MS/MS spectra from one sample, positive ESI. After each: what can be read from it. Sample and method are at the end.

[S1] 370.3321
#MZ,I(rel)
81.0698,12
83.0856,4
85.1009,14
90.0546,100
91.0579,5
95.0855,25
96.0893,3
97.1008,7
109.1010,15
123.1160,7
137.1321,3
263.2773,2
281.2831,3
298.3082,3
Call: Composition C22H44NO3+; not identified further. Class: Carboxylic acids and derivatives. Estimated probability 1.00. It comes off at 9.1 min.

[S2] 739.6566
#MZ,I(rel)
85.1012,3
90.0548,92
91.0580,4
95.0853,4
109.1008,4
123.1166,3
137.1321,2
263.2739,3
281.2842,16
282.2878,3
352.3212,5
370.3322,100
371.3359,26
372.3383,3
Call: Composition C44H87N2O6+; not identified further. Class: Carboxylic acids and derivatives. Estimated probability 0.97. It comes off at 9.1 min.

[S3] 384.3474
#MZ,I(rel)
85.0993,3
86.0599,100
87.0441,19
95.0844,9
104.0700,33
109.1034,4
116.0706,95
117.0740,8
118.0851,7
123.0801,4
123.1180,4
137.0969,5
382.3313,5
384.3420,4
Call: Composition C23H46NO3+; not identified further. Estimated probability 1.00. It comes off at 9.1 min.

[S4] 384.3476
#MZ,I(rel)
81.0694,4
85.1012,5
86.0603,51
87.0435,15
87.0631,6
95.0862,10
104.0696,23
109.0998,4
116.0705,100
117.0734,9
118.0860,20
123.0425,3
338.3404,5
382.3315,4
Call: Composition C23H46NO3+; not identified further. Estimated probability 1.00. It comes off at 9.2 min.

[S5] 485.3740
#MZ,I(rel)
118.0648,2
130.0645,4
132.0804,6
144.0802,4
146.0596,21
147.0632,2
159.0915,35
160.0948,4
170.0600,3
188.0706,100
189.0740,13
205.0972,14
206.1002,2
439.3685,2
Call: [M+H]+ of C30H48N2O3; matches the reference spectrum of CCCCCCCCCCCCCCCCCCC(=O)NC(Cc1c[nH]c2ccccc12)C(=O)O. Branching and double-bond position are not determined by this spectrum. It comes off at 9.3 min.

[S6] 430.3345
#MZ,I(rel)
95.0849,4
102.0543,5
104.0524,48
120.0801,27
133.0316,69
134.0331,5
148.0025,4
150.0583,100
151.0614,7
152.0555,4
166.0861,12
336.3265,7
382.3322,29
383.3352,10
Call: Composition C24H48NO3S+; not identified further. Class: Carboxylic acids and derivatives. Estimated probability 0.98. It comes off at 9.3 min.

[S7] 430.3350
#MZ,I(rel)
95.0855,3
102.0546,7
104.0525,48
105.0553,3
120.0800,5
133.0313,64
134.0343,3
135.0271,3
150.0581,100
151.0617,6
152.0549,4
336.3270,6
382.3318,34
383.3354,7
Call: Composition C24H48NO3S+; not identified further. Class: Carboxylic acids and derivatives. Estimated probability 0.98. It comes off at 9.3 min.

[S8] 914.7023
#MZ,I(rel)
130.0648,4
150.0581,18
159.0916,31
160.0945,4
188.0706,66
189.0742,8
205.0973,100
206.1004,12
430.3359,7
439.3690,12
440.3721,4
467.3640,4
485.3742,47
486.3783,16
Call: Unknown. It comes off at 9.3 min.

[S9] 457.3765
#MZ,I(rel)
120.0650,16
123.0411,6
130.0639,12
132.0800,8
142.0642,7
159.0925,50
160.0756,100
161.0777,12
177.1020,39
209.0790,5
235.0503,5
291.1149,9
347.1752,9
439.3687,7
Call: Likely formula C29H48N2O2 ([M+H]+, ion C29H49N2O2+). Estimated probability 0.90. It comes off at 9.7 min.
Possible structures for C29H48N2O2 [M+H]+ (probability): N-[2-(5-hydroxy-1H-indol-3-yl)ethyl]nonadecanamide, CCCCCCCCCCCCCCCCCCC(=O)NCCc1c[nH]c2ccc(O)cc12 (in silico), p=0.23 | other, p=0.77

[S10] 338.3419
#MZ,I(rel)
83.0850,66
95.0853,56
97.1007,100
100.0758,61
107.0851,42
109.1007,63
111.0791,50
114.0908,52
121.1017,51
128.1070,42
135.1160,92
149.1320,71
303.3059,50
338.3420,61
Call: Fragments: 149.1320 C11H17+, 135.1160 C10H15+, 97.1007 C7H13+, 83.0850 C6H11+. Composition C22H44NO+; not identified further. Class: Fatty Acyls. Estimated probability 1.00. It comes off at 9.9 min.

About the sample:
MS platform: maXis
Method: LC-MS/MS positive mode, maXis Q-ToF
Material: synthetic N-acyl amide mixture from C19:0 fatty acid
Run type: standard
Title: Synthetic mixtures of acyl amides
